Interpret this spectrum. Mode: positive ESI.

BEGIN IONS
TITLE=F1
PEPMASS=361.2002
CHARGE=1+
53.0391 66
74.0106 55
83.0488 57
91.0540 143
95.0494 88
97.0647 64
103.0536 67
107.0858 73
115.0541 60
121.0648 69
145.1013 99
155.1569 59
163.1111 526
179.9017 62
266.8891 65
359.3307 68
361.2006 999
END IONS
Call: Ion formula C21H29O5+; adduct and structure open. Confidence 0.99. RT = 481 s.
Fragment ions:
  m/z 53.0391 C4H5+
  m/z 83.0488 C5H7O+
  m/z 91.0540 C7H7+
  m/z 95.0494 C6H7O+
  m/z 97.0647 C6H9O+
  m/z 103.0536 C8H7+
  m/z 107.0858 C8H11+
  m/z 115.0541 C9H7+
  m/z 121.0648 C8H9O+
  m/z 145.1013 C11H13+
  m/z 163.1111 C11H15O+
  m/z 361.2006 C21H29O5+ precursor
Possible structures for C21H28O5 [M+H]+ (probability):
  Cortisone, CC12CCC(=O)C=C1CCC1C2C(=O)CC2(C)C1CCC2(O)C(=O)CO 0.44
  Cinerin ii, CC=CCC1=C(C)C(OC(=O)C2C(C=C(C)C(=O)OC)C2(C)C)CC1=O 0.06
  CCC=CCC1=C(C)C(OC(=O)C2C(C=C(C)C(=O)O)C2(C)C)CC1=O (in silico) 0.05
  not listed 0.45

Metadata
Source: Homo sapiens
Instrument: Q Exactive
Run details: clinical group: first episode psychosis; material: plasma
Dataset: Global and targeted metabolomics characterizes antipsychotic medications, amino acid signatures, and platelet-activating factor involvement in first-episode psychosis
